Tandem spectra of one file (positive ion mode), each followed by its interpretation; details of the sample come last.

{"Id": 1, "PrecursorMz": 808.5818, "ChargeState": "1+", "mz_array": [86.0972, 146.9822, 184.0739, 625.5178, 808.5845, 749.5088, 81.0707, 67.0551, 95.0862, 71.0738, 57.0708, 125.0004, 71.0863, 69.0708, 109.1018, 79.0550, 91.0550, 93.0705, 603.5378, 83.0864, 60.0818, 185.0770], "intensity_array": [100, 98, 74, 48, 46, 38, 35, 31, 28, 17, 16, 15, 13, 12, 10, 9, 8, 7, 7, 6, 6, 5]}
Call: Tentative composition C44H84NNaO8P+. Retention time: 268 s.
Annotated peaks: 57.0708 C4H9+ | 60.0818 C3H10N+ | 67.0551 C5H7+ | 69.0708 C5H9+ | 71.0863 C5H11+ | 79.0550 C6H7+ | 81.0707 C6H9+ | 83.0864 C6H11+ | 86.0972 C5H12N+ | 91.0550 C7H7+ | 93.0705 C7H9+ | 95.0862 C7H11+ | 109.1018 C8H13+ | 146.9822 C2H5NaO4P+ | 808.5845 C44H84NNaO8P+ (precursor)

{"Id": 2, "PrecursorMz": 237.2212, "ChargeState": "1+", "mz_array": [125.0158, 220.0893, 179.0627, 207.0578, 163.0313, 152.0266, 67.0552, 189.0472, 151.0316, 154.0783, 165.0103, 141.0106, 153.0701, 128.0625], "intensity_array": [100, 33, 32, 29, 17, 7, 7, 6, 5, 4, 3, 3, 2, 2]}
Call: No confident match or formula. Retention time: 269 s.

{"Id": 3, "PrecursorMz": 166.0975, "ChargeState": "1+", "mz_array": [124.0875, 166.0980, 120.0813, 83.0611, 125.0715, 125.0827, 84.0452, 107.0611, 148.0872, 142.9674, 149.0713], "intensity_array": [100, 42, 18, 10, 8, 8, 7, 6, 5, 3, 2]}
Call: C8H12N3O+; most likely C8H11N3O as [M+H]+. No structure assigned. Retention time: 269 s.
Structure candidates for C8H11N3O [M+H]+, most likely first: N-(2,5-dimethylpyrimidin-4-yl)acetamide, CC(=O)Nc1nc(C)ncc1C (in silico): 0.09 | CC(=O)Nc1cnc(C)nc1C (in silico): 0.04 | CC(=O)Nc1nc(C)cnc1C (in silico): 0.04 | not listed: 0.83
Annotated peaks: 83.0611 C4H7N2+ | 84.0452 C4H6NO+ | 107.0611 C6H7N2+ | 124.0875 C6H10N3+ | 125.0715 C6H9N2O+ | 148.0872 C8H10N3+ | 166.0980 C8H12N3O+ (precursor)

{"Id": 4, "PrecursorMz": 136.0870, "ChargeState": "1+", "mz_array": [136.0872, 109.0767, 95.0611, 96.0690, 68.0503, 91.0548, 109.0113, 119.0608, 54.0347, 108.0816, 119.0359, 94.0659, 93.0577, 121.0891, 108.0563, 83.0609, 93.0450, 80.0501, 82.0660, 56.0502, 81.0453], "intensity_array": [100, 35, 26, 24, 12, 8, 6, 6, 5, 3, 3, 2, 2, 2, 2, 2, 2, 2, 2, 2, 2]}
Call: The ion is C7H10N3+. Retention time: 269 s.
Annotated peaks: 54.0347 C3H4N+ | 56.0502 C3H6N+ | 68.0503 C4H6N+ | 80.0501 C5H6N+ | 81.0453 C4H5N2+ | 82.0660 C5H8N+ | 83.0609 C4H7N2+ | 93.0450 C5H5N2+ | 94.0659 C6H8N+ | 95.0611 C5H7N2+ | 108.0563 C5H6N3+ | 109.0767 C6H9N2+ | 119.0608 C7H7N2+ | 136.0872 C7H10N3+ (precursor)

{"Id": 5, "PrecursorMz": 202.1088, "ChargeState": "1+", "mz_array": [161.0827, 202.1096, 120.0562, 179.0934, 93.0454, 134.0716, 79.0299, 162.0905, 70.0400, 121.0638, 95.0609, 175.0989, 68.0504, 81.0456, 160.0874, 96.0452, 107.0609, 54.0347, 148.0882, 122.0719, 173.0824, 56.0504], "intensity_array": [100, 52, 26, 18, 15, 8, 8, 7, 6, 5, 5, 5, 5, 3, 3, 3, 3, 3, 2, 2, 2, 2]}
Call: The ion is C10H12N5+. Retention time: 270 s.
Annotated peaks: 68.0504 C4H6N+ | 79.0299 C4H3N2+ | 93.0454 C5H5N2+ | 95.0609 C5H7N2+ | 120.0562 C6H6N3+ | 134.0716 C7H8N3+ | 161.0827 C8H9N4+ | 175.0989 C9H11N4+ | 202.1096 C10H12N5+ (precursor)

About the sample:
Mass spectrometer: Q Exactive Plus
Run details: method: C8 reverse phase, positive polarity, ddMS2, Q Exactive Plus; run type: blank
Data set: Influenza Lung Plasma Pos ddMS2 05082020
